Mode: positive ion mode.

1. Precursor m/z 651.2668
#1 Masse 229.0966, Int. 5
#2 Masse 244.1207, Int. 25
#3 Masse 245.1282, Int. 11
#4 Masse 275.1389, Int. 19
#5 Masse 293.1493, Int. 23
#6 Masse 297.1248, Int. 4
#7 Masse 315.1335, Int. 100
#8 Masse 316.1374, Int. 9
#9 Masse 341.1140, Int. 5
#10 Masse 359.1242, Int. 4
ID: Not annotated. RT = 2.0 min

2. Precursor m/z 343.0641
#1 Masse 68.9975, Int. 45 = C3HO2+
#2 Masse 111.0077, Int. 20 = C5H3O3+
#3 Masse 127.0389, Int. 26 = C6H7O3+
#4 Masse 141.0547, Int. 100 = C7H9O3+
#5 Masse 155.0332, Int. 25 = C7H7O4+
#6 Masse 167.0345, Int. 30 = C8H7O4+
#7 Masse 223.0241, Int. 23 = C10H7O6+
#8 Masse 225.0395, Int. 23 = C10H9O6+
#9 Masse 251.0185, Int. 33 = C11H7O7+ (C3H8O3 lost)
#10 Masse 293.0298, Int. 25 = C13H9O8+ (CH6O2 lost)
ID: Ion C14H15O10+, likely [M+H]+ of C14H14O10; structure open. Estimated probability 0.91. RT = 0.9 min

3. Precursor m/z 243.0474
#1 Masse 108.9456, Int. 2
#2 Masse 127.0003, Int. 28 = C3H4NaO4+
#3 Masse 139.0366, Int. 100 = C5H8NaO3+
#4 Masse 141.0174, Int. 2
#5 Masse 155.0343, Int. 2
#6 Masse 183.0283, Int. 3
#7 Masse 184.0244, Int. 2
#8 Masse 193.0103, Int. 2
#9 Masse 225.0369, Int. 22 = C8H10NaO6+ (H2O lost)
#10 Masse 243.0475, Int. 33 = C8H12NaO7+ precursor
ID: Ion C8H12NaO7+, likely [M+Na]+ of C8H12O7; structure open. Estimated probability 0.96. RT = 1.5 min

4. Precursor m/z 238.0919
#1 Masse 89.0600, Int. 13 = C4H9O2+
#2 Masse 101.0233, Int. 60 = C4H5O3+
#3 Masse 103.0391, Int. 17 = C4H7O3+
#4 Masse 111.0081, Int. 12 = C5H3O3+
#5 Masse 119.0341, Int. 36 = C4H7O4+
#6 Masse 120.0807, Int. 13
#7 Masse 129.0183, Int. 58 = C5H5O4+
#8 Masse 143.0340, Int. 100 = C6H7O4+ (C2H9NO3 lost)
#9 Masse 171.0288, Int. 80 = C7H7O5+ (CH9NO2 lost)
#10 Masse 203.0551, Int. 38 = C8H11O6+ (H2O + NH3 lost)
ID: Ion C8H16NO7+, likely [M+NH4]+ of C8H12O7; structure open. Estimated probability 0.99. RT = 1.4 min.
Ranked candidates for C8H12O7 [M+NH4]+: 0.09 COC(=O)CC(O)(C(=O)OC)C(=O)OC (in silico); 0.09 dimethyl citrate, COC(=O)CC(O)(CC(=O)O)C(=O)OC; 0.03 Citronensauredimethylester, COC(=O)CC(O)(CC(=O)OC)C(=O)O; 0.79 not listed

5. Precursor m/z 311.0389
#1 Masse 68.9973, Int. 7 = C3HO2+
#2 Masse 181.0132, Int. 10 = C8H5O5+
#3 Masse 193.0132, Int. 14 = C9H5O5+
#4 Masse 193.0494, Int. 8 = C10H9O4+
#5 Masse 205.0132, Int. 100
#6 Masse 223.0238, Int. 10 = C10H7O6+ (C3H4O3 lost)
#7 Masse 227.0188, Int. 24 = C9H7O7+ (C4H4O2 lost)
#8 Masse 251.0183, Int. 12 = C11H7O7+ (C2H4O2 lost)
#9 Masse 261.0028, Int. 14
#10 Masse 293.0288, Int. 21 = C13H9O8+ (H2O lost)
ID: The ion is C13H11O9+. Estimated probability 0.95. RT = 1.4 min

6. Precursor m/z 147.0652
#1 Masse 69.0338, Int. 100 = C4H5O+ (C2H6O3 lost)
#2 Masse 71.0494, Int. 22 = C4H7O+ (C2H4O3 lost)
#3 Masse 83.0493, Int. 33 = C5H7O+ (CH2O2 + H2O lost)
#4 Masse 84.0446, Int. 31
#5 Masse 85.0285, Int. 46 = C4H5O2+ (C2H6O2 lost)
#6 Masse 103.0390, Int. 38 = C4H7O3+ (C2H4O lost)
#7 Masse 111.0442, Int. 21 = C6H7O2+ (2 H2O lost)
#8 Masse 123.9645, Int. 28
#9 Masse 124.0150, Int. 44
#10 Masse 147.0652, Int. 80 = C6H11O4+ precursor
ID: The ion is C6H11O4+. Estimated probability 1.00. RT = 1.7 min.
Ranked candidates: 0.21 Isosorbide, OC1COC2C(O)COC12 as [M+H]+; 0.08 1,5-anhydro-glucitol, OCC1OCC(O)C(O)C1O as [M+H-H2O]+; 0.07 Arabino-2-deoxyhexose, OCC1OC(O)CC(O)C1O as [M+H-H2O]+; 0.05 2-[(1R)-1,2-dihydroxyethyl]oxolane-3,4-diol, OCC(O)C1OCC(O)C1O as [M+H-H2O]+; 0.03 5-[(1R)-1,2-dihydroxyethyl]oxolane-2,4-diol, OCC(O)C1OC(O)CC1O as [M+H-H2O]+; 0.56 not listed

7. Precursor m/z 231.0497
#1 Masse 68.9974, Int. 11 = C3HO2+
#2 Masse 75.0443, Int. 23 = C3H7O2+
#3 Masse 99.0441, Int. 26 = C5H7O2+
#4 Masse 115.0391, Int. 55 = C5H7O3+
#5 Masse 143.0340, Int. 35 = C6H7O4+ (C3H4O3 lost)
#6 Masse 155.0343, Int. 8 = C7H7O4+ (C2H4O3 lost)
#7 Masse 171.0289, Int. 100 = C7H7O5+ (C2H4O2 lost)
#8 Masse 172.0344, Int. 3
#9 Masse 215.0185, Int. 6 = C8H7O7+ (CH4 lost)
#10 Masse 217.0351, Int. 2
ID: The ion is C9H11O7+. Estimated probability 0.98. RT = 1.5 min

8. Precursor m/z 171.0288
#1 Masse 68.9974, Int. 11 = C3HO2+
#2 Masse 75.0443, Int. 1
#3 Masse 99.0441, Int. 1
#4 Masse 101.0234, Int. 1
#5 Masse 111.0077, Int. 47 = C5H3O3+ (C2H4O2 lost)
#6 Masse 112.0109, Int. 1
#7 Masse 119.0341, Int. 1
#8 Masse 129.0182, Int. 1
#9 Masse 139.0028, Int. 1
#10 Masse 171.0288, Int. 100 = C7H7O5+ precursor
ID: The ion is C7H7O5+. Estimated probability 0.94. RT = 1.5 min

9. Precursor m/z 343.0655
#1 Masse 193.0502, Int. 20 = C10H9O4+
#2 Masse 195.0292, Int. 21 = C9H7O5+
#3 Masse 205.0135, Int. 100
#4 Masse 225.0397, Int. 27 = C10H9O6+
#5 Masse 251.0545, Int. 38 = C12H11O6+ (C2H4O4 lost)
#6 Masse 265.0351, Int. 19 = C12H9O7+ (C2H6O3 lost)
#7 Masse 279.0493, Int. 26 = C13H11O7+ (CH2O2 + H2O lost)
#8 Masse 293.0285, Int. 47 = C13H9O8+ (CH6O2 lost)
#9 Masse 307.0448, Int. 27 = C14H11O8+ (2 H2O lost)
#10 Masse 325.0573, Int. 21 = C14H13O9+ (H2O lost)
ID: The ion is C14H15O10+. Estimated probability 0.98. RT = 1.4 min

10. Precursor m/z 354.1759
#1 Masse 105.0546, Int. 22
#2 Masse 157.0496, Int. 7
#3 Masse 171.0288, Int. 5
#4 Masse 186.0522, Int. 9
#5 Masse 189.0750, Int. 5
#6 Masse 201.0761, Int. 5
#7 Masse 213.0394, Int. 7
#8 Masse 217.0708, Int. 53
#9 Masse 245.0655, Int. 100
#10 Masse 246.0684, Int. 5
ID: Unassigned. RT = 2.0 min

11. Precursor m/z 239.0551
#1 Masse 89.0598, Int. 19
#2 Masse 101.0234, Int. 11 = C4H5O3+
#3 Masse 119.0341, Int. 5 = C4H7O4+
#4 Masse 129.0182, Int. 9 = C5H5O4+
#5 Masse 133.0860, Int. 6
#6 Masse 143.0340, Int. 14 = C6H7O4+ (C5H4O2 lost)
#7 Masse 165.0184, Int. 100 = C8H5O4+ (C3H6O2 lost)
#8 Masse 171.0289, Int. 12 = C7H7O5+ (C4H4O lost)
#9 Masse 179.0340, Int. 42 = C9H7O4+ (C2H4O2 lost)
#10 Masse 207.0292, Int. 11 = C10H7O5+ (CH4O lost)
ID: Ion C11H11O6+, likely [M+H]+ of C11H10O6; structure open. Estimated probability 0.76. RT = 1.7 min

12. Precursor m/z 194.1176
#1 Masse 58.0656, Int. 19 = C3H8N+
#2 Masse 59.0496, Int. 4 = C3H7O+
#3 Masse 89.0597, Int. 6
#4 Masse 105.0699, Int. 2
#5 Masse 107.0491, Int. 2
#6 Masse 133.0651, Int. 3 = C9H9O+ (C2H7NO lost)
#7 Masse 135.0441, Int. 59 = C8H7O2+ (C3H9N lost)
#8 Masse 163.0754, Int. 15 = C10H11O2+ (CH5N lost)
#9 Masse 170.9736, Int. 2
#10 Masse 194.1177, Int. 100 = C11H16NO2+ precursor
ID: Ion C11H16NO2+, likely [M]+ of C11H16NO2; structure open. Estimated probability 0.84. RT = 1.6 min.
Ranked candidates for C11H16NO2 [M]+: 0.57 (4-carboxyphenyl)methyl-trimethylazanium, C[N+](C)(C)Cc1ccc(C(=O)O)cc1; 0.06 (3-carboxyphenyl)methyl-trimethylazanium, C[N+](C)(C)Cc1cccc(C(=O)O)c1; 0.37 not listed

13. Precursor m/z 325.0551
#1 Masse 141.0160, Int. 8
#2 Masse 193.0493, Int. 7 = C10H9O4+
#3 Masse 195.0288, Int. 5 = C9H7O5+
#4 Masse 205.0134, Int. 100
#5 Masse 247.0230, Int. 15 = C12H7O6+ (C2H6O3 lost)
#6 Masse 251.0551, Int. 20 = C12H11O6+ (C2H2O3 lost)
#7 Masse 254.9828, Int. 6
#8 Masse 279.0494, Int. 20 = C13H11O7+ (CH2O2 lost)
#9 Masse 293.0293, Int. 21 = C13H9O8+ (CH4O lost)
#10 Masse 307.0437, Int. 5 = C14H11O8+ (H2O lost)
ID: The ion is C14H13O9+. Estimated probability 0.98. RT = 1.3 min

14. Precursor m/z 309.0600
#1 Masse 153.0185, Int. 4
#2 Masse 189.0185, Int. 4
#3 Masse 191.0340, Int. 5 = C10H7O4+
#4 Masse 217.0131, Int. 6
#5 Masse 221.0448, Int. 40 = C11H9O5+ (C3H4O3 lost)
#6 Masse 245.0076, Int. 6
#7 Masse 249.0397, Int. 23 = C12H9O6+ (C2H4O2 lost)
#8 Masse 277.0341, Int. 100 = C13H9O7+ (CH4O lost)
#9 Masse 278.0369, Int. 6
#10 Masse 309.0589, Int. 4 = C14H13O8+ precursor
ID: The ion is C14H13O8+. Estimated probability 0.99. RT = 2.0 min

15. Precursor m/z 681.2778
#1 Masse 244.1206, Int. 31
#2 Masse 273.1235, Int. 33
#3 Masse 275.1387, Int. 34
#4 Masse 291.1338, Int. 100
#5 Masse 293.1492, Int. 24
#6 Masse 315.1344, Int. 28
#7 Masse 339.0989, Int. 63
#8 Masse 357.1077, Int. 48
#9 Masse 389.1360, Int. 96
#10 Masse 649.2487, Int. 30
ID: Unknown. RT = 2.1 min

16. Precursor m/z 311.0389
#1 Masse 181.0130, Int. 7 = C8H5O5+
#2 Masse 193.0131, Int. 11 = C9H5O5+
#3 Masse 193.0496, Int. 8 = C10H9O4+
#4 Masse 205.0133, Int. 100
#5 Masse 206.0191, Int. 7
#6 Masse 223.0230, Int. 9 = C10H7O6+ (C3H4O3 lost)
#7 Masse 227.0186, Int. 21 = C9H7O7+ (C4H4O2 lost)
#8 Masse 251.0185, Int. 11 = C11H7O7+ (C2H4O2 lost)
#9 Masse 261.0032, Int. 12
#10 Masse 293.0291, Int. 19 = C13H9O8+ (H2O lost)
ID: The ion is C13H11O9+. Estimated probability 0.95. RT = 1.2 min

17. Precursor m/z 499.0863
#1 Masse 137.0234, Int. 59 = C7H5O3+
#2 Masse 165.0185, Int. 91 = C8H5O4+
#3 Masse 179.0338, Int. 65 = C9H7O4+
#4 Masse 203.0342, Int. 100 = C11H7O4+
#5 Masse 231.0291, Int. 80 = C12H7O5+
#6 Masse 232.0364, Int. 39 = C12H8O5+•
#7 Masse 233.0446, Int. 85 = C12H9O5+
#8 Masse 247.0238, Int. 45 = C12H7O6+
#9 Masse 249.0396, Int. 100 = C12H9O6+
#10 Masse 250.0467, Int. 60 = C12H10O6+•
ID: The ion is C24H19O12+. Likely class: Tannins. Estimated probability 1.00. RT = 1.6 min

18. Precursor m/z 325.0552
#1 Masse 114.0913, Int. 11
#2 Masse 193.0132, Int. 42 = C9H5O5+
#3 Masse 205.0137, Int. 8
#4 Masse 211.0240, Int. 17 = C9H7O6+
#5 Masse 225.0396, Int. 100 = C10H9O6+
#6 Masse 233.0084, Int. 8
#7 Masse 249.0395, Int. 49 = C12H9O6+ (C2H4O3 lost)
#8 Masse 265.0346, Int. 10 = C12H9O7+ (C2H4O2 lost)
#9 Masse 293.0298, Int. 11 = C13H9O8+ (CH4O lost)
#10 Masse 309.0595, Int. 9
ID: The ion is C14H13O9+. Estimated probability 0.93. RT = 1.7 min

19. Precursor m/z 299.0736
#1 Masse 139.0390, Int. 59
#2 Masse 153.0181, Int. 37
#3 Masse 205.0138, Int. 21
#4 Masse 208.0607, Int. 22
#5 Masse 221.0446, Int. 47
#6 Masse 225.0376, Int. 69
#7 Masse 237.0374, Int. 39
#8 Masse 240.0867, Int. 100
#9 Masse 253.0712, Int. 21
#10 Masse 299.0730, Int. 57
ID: Not annotated. RT = 1.8 min

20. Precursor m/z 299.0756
#1 Masse 113.0236, Int. 2
#2 Masse 129.0186, Int. 2
#3 Masse 131.0345, Int. 3
#4 Masse 139.0391, Int. 100 = C7H7O3+
#5 Masse 140.0424, Int. 3
#6 Masse 177.0549, Int. 3
#7 Masse 179.0339, Int. 6 = C9H7O4+
#8 Masse 207.0292, Int. 15 = C10H7O5+ (C3H8O3 lost)
#9 Masse 239.0553, Int. 7 = C11H11O6+ (C2H4O2 lost)
#10 Masse 253.0710, Int. 17 = C12H13O6+ (CH2O2 lost)
ID: The ion is C13H15O8+. Estimated probability 0.98. RT = 2.1 min

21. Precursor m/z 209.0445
#1 Masse 84.9598, Int. 17
#2 Masse 134.0602, Int. 23
#3 Masse 137.0597, Int. 23 = C8H9O2+ (C2O3 lost)
#4 Masse 149.0238, Int. 11 = C8H5O3+ (C2H4O2 lost)
#5 Masse 153.0549, Int. 10 = C8H9O3+ (C2O2 lost)
#6 Masse 162.0552, Int. 6
#7 Masse 177.0183, Int. 100 = C9H5O4+ (CH4O lost)
#8 Masse 181.0497, Int. 44 = C9H9O4+ (CO lost)
#9 Masse 195.0289, Int. 99 = C9H7O5+ (CH2 lost)
#10 Masse 209.0448, Int. 68 = C10H9O5+ precursor
ID: The ion is C10H9O5+. Estimated probability 0.99. RT = 1.0 min

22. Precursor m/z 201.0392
#1 Masse 69.0338, Int. 25 = C4H5O+
#2 Masse 85.0285, Int. 82 = C4H5O2+
#3 Masse 99.0078, Int. 31 = C4H3O3+
#4 Masse 101.0235, Int. 37 = C4H5O3+
#5 Masse 101.0598, Int. 28 = C5H9O2+ (C3O4 lost)
#6 Masse 111.0078, Int. 45 = C5H3O3+ (C3H6O3 lost)
#7 Masse 113.0233, Int. 100 = C5H5O3+ (C3H4O3 lost)
#8 Masse 141.0182, Int. 31 = C6H5O4+ (C2H4O2 lost)
#9 Masse 157.0496, Int. 65 = C7H9O4+ (CO2 lost)
#10 Masse 169.0133, Int. 74 = C7H5O5+ (CH4O lost)
ID: The ion is C8H9O6+. Estimated probability 1.00. RT = 1.3 min

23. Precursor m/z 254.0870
#1 Masse 87.0442, Int. 15 = C4H7O2+
#2 Masse 97.0285, Int. 7 = C5H5O2+
#3 Masse 111.0078, Int. 10 = C5H3O3+
#4 Masse 157.0496, Int. 51 = C7H9O4+ (CH7NO4 lost)
#5 Masse 179.0343, Int. 7
#6 Masse 195.0286, Int. 8
#7 Masse 201.0395, Int. 100 = C8H9O6+ (2 H2O + NH3 lost)
#8 Masse 208.9546, Int. 8
#9 Masse 211.0240, Int. 29
#10 Masse 212.0277, Int. 5
ID: The ion is C8H16NO8+. This ion alone may not settle the call. Estimated probability 0.91. RT = 0.9 min

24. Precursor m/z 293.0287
#1 Masse 68.9974, Int. 7 = C3HO2+
#2 Masse 165.0182, Int. 14 = C8H5O4+
#3 Masse 193.0133, Int. 89 = C9H5O5+
#4 Masse 205.0134, Int. 16
#5 Masse 206.0205, Int. 7
#6 Masse 210.0159, Int. 11 = C9H6O6+•
#7 Masse 211.0237, Int. 33 = C9H7O6+ (C4H2O2 lost)
#8 Masse 225.0395, Int. 100
#9 Masse 234.0164, Int. 16 = C11H6O6+•
#10 Masse 249.0393, Int. 80 = C12H9O6+ (CO2 lost)
ID: Ion C13H9O8+, likely [M+H]+ of C13H8O8; structure open. Estimated probability 0.77. RT = 1.7 min

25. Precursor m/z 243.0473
#1 Masse 84.9598, Int. 3
#2 Masse 85.0286, Int. 3
#3 Masse 127.0000, Int. 26 = C3H4NaO4+
#4 Masse 139.0366, Int. 100 = C5H8NaO3+
#5 Masse 140.0401, Int. 3
#6 Masse 182.0805, Int. 3
#7 Masse 193.0109, Int. 4
#8 Masse 196.0326, Int. 12
#9 Masse 225.0367, Int. 18 = C8H10NaO6+ (H2O lost)
#10 Masse 243.0478, Int. 29 = C8H12NaO7+ precursor
ID: Ion C8H12NaO7+, likely [M+Na]+ of C8H12O7; structure open. Estimated probability 0.95. RT = 1.3 min

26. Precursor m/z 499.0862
#1 Masse 137.0234, Int. 61 = C7H5O3+
#2 Masse 165.0184, Int. 87 = C8H5O4+
#3 Masse 179.0339, Int. 61 = C9H7O4+
#4 Masse 203.0339, Int. 97 = C11H7O4+
#5 Masse 231.0289, Int. 73 = C12H7O5+
#6 Masse 232.0364, Int. 35 = C12H8O5+•
#7 Masse 233.0445, Int. 73 = C12H9O5+
#8 Masse 234.0521, Int. 30 = C12H10O5+•
#9 Masse 249.0392, Int. 100 = C12H9O6+
#10 Masse 250.0468, Int. 55 = C12H10O6+•
ID: The ion is C24H19O12+. Likely class: Tannins. Estimated probability 1.00. RT = 1.4 min

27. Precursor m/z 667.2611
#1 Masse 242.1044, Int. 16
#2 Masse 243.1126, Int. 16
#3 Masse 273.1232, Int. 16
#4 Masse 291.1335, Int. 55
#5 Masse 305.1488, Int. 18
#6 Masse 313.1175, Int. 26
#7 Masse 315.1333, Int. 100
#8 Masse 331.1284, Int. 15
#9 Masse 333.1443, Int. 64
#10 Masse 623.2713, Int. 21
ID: Unassigned. RT = 1.9 min

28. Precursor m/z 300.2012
#1 Masse 70.0655, Int. 5
#2 Masse 89.0598, Int. 100 = C4H9O2+
#3 Masse 133.0859, Int. 57 = C6H13O3+
#4 Masse 177.1124, Int. 17
#5 Masse 178.1158, Int. 2
#6 Masse 184.0607, Int. 4
#7 Masse 217.0015, Int. 10
#8 Masse 229.1550, Int. 2
#9 Masse 277.0218, Int. 4
#10 Masse 283.1747, Int. 44 = C12H27O7+ (NH3 lost)
ID: [M+NH4]+ of C12H26O7: Hexaethylene glycol, OCCOCCOCCOCCOCCOCCO. Likely class: Organooxygen compounds. Estimated probability 0.93. RT = 1.3 min.
Ranked candidates for C12H26O7 [M+NH4]+: 0.93 Hexaethylene glycol, OCCOCCOCCOCCOCCOCCO; 0.07 not listed

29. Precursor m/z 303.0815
#1 Masse 86.0967, Int. 11 = C5H12N+
#2 Masse 88.0394, Int. 56 = C3H6NO2+
#3 Masse 140.0340, Int. 17 = C6H6NO3+
#4 Masse 143.0341, Int. 17 = C6H7O4+
#5 Masse 166.0137, Int. 12 = C7H4NO4+
#6 Masse 182.0448, Int. 24 = C8H8NO4+
#7 Masse 184.0241, Int. 30 = C7H6NO5+
#8 Masse 226.0346, Int. 100 = C9H8NO6+ (C2H7NO2 lost)
#9 Masse 235.0355, Int. 11 = C10H7N2O5+ (CH8O3 lost)
#10 Masse 254.0305, Int. 14 = C10H8NO7+ (CH7NO lost)
ID: Ion C11H15N2O8+, likely [M+H]+ of C11H14N2O8; structure open. Likely class: Carboxylic acids and derivatives. Estimated probability 0.94. RT = 1.0 min

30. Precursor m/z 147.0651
#1 Masse 61.0288, Int. 16 = C2H5O2+ (C4H6O2 lost)
#2 Masse 69.0338, Int. 100 = C4H5O+ (C2H6O3 lost)
#3 Masse 71.0494, Int. 20 = C4H7O+ (C2H4O3 lost)
#4 Masse 83.0492, Int. 37 = C5H7O+ (CH2O2 + H2O lost)
#5 Masse 84.0446, Int. 20
#6 Masse 85.0285, Int. 44 = C4H5O2+ (C2H6O2 lost)
#7 Masse 103.0390, Int. 38 = C4H7O3+ (C2H4O lost)
#8 Masse 111.0441, Int. 19 = C6H7O2+ (2 H2O lost)
#9 Masse 124.0150, Int. 34
#10 Masse 147.0653, Int. 76 = C6H11O4+ precursor
ID: The ion is C6H11O4+. Estimated probability 1.00. RT = 1.3 min

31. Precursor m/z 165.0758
#1 Masse 57.0340, Int. 21 = C3H5O+
#2 Masse 61.0288, Int. 16 = C2H5O2+
#3 Masse 69.0338, Int. 100 = C4H5O+ (C2H8O4 lost)
#4 Masse 83.0493, Int. 31 = C5H7O+ (CH6O4 lost)
#5 Masse 85.0285, Int. 40 = C4H5O2+ (C2H8O3 lost)
#6 Masse 99.0441, Int. 24 = C5H7O2+ (CH6O3 lost)
#7 Masse 111.0441, Int. 20 = C6H7O2+ (3 H2O lost)
#8 Masse 129.0546, Int. 19 = C6H9O3+ (2 H2O lost)
#9 Masse 147.0652, Int. 19 = C6H11O4+ (H2O lost)
#10 Masse 165.0758, Int. 17 = C6H13O5+ precursor
ID: The ion is C6H13O5+. Likely class: Organooxygen compounds. Estimated probability 1.00. RT = 1.0 min

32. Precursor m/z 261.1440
#1 Masse 70.0659, Int. 12
#2 Masse 84.0446, Int. 42 = C4H6NO+
#3 Masse 84.9601, Int. 37
#4 Masse 86.0965, Int. 100 = C5H12N+
#5 Masse 130.0506, Int. 13 = C5H8NO3+
#6 Masse 132.1019, Int. 82 = C6H14NO2+
#7 Masse 136.0763, Int. 26
#8 Masse 198.1129, Int. 11 = C10H16NO3+ (CH5NO2 lost)
#9 Masse 237.9083, Int. 11
#10 Masse 244.1187, Int. 14 = C11H18NO5+ (NH3 lost)
ID: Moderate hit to gamma-Glutamylleucine, CC(C)CC(NC(=O)CCC(N)C(=O)O)C(=O)O; C11H20N2O5 as [M+H]+. The formula is firmer than the structure. Compound class: Organic acids and derivatives / Carboxylic acids and derivatives. RT = 1.2 min

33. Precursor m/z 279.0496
#1 Masse 149.0237, Int. 19 = C8H5O3+
#2 Masse 153.0188, Int. 16 = C7H5O4+
#3 Masse 163.0386, Int. 15 = C9H7O3+
#4 Masse 171.0289, Int. 50 = C7H7O5+
#5 Masse 219.0294, Int. 100 = C11H7O5+ (C2H4O2 lost)
#6 Masse 233.0451, Int. 31 = C12H9O5+ (CH2O2 lost)
#7 Masse 247.0236, Int. 73 = C12H7O6+ (CH4O lost)
#8 Masse 251.0548, Int. 32 = C12H11O6+ (CO lost)
#9 Masse 261.0389, Int. 46 = C13H9O6+ (H2O lost)
#10 Masse 279.0493, Int. 48 = C13H11O7+ precursor
ID: The ion is C13H11O7+. Estimated probability 0.99. RT = 1.6 min

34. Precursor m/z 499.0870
#1 Masse 137.0233, Int. 65 = C7H5O3+
#2 Masse 165.0184, Int. 93 = C8H5O4+
#3 Masse 179.0338, Int. 67 = C9H7O4+
#4 Masse 203.0340, Int. 85 = C11H7O4+
#5 Masse 231.0286, Int. 72 = C12H7O5+
#6 Masse 232.0367, Int. 41 = C12H8O5+•
#7 Masse 233.0443, Int. 67 = C12H9O5+
#8 Masse 247.0237, Int. 40 = C12H7O6+
#9 Masse 249.0393, Int. 100 = C12H9O6+
#10 Masse 250.0470, Int. 49 = C12H10O6+•
ID: The ion is C24H19O12+. Likely class: Tannins. Estimated probability 1.00. RT = 1.3 min

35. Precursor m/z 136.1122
#1 Masse 56.9653, Int. 4
#2 Masse 73.0286, Int. 9
#3 Masse 81.0701, Int. 11 = C6H9+ (C3H5N lost)
#4 Masse 91.0542, Int. 58 = C7H7+ (C2H7N lost)
#5 Masse 95.0857, Int. 3 = C7H11+ (C2H3N lost)
#6 Masse 100.0177, Int. 8
#7 Masse 109.0229, Int. 13
#8 Masse 114.0152, Int. 4
#9 Masse 117.9599, Int. 3
#10 Masse 136.1122, Int. 100 = C9H14N+ precursor
ID: The ion is C9H14N+. Estimated probability 0.98. RT = 1.1 min

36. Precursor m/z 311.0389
#1 Masse 68.9974, Int. 9 = C3HO2+
#2 Masse 193.0133, Int. 17 = C9H5O5+
#3 Masse 193.0498, Int. 8 = C10H9O4+
#4 Masse 205.0133, Int. 100
#5 Masse 223.0234, Int. 9 = C10H7O6+ (C3H4O3 lost)
#6 Masse 225.0397, Int. 10 = C10H9O6+ (C3H2O3 lost)
#7 Masse 227.0190, Int. 17 = C9H7O7+ (C4H4O2 lost)
#8 Masse 251.0192, Int. 8 = C11H7O7+ (C2H4O2 lost)
#9 Masse 261.0027, Int. 11
#10 Masse 293.0293, Int. 16 = C13H9O8+ (H2O lost)
ID: The ion is C13H11O9+. Estimated probability 0.95. RT = 1.0 min

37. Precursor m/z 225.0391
#1 Masse 129.0186, Int. 5 = C5H5O4+ (C5H4O2 lost)
#2 Masse 137.0234, Int. 5 = C7H5O3+ (C3H4O3 lost)
#3 Masse 137.0598, Int. 6 = C8H9O2+ (C2O4 lost)
#4 Masse 155.9748, Int. 7
#5 Masse 165.0184, Int. 100 = C8H5O4+ (C2H4O2 lost)
#6 Masse 193.0129, Int. 9 = C9H5O5+ (CH4O lost)
#7 Masse 197.0446, Int. 6 = C9H9O5+ (CO lost)
#8 Masse 200.9723, Int. 6
#9 Masse 211.0243, Int. 11 = C9H7O6+ (CH2 lost)
#10 Masse 225.0396, Int. 11 = C10H9O6+ precursor
ID: The ion is C10H9O6+. Estimated probability 1.00. RT = 0.9 min

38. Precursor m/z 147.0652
#1 Masse 69.0338, Int. 100 = C4H5O+ (C2H6O3 lost)
#2 Masse 71.0494, Int. 21 = C4H7O+ (C2H4O3 lost)
#3 Masse 83.0493, Int. 38 = C5H7O+ (CH2O2 + H2O lost)
#4 Masse 84.0445, Int. 29
#5 Masse 85.0285, Int. 53 = C4H5O2+ (C2H6O2 lost)
#6 Masse 103.0390, Int. 45 = C4H7O3+ (C2H4O lost)
#7 Masse 111.0441, Int. 24 = C6H7O2+ (2 H2O lost)
#8 Masse 123.9645, Int. 22
#9 Masse 124.0149, Int. 34
#10 Masse 147.0652, Int. 90 = C6H11O4+ precursor
ID: The ion is C6H11O4+. Possibly formed in the source. Estimated probability 1.00. RT = 1.0 min

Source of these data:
Source given for the study: environmental samples
Instrument: Q Exactive
Preparation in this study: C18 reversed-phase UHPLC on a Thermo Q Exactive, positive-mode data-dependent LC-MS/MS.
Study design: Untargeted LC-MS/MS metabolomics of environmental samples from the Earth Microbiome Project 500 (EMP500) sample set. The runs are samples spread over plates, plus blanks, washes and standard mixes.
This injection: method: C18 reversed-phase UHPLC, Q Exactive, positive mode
Study: EMP 500 Metabolomics
Keywords: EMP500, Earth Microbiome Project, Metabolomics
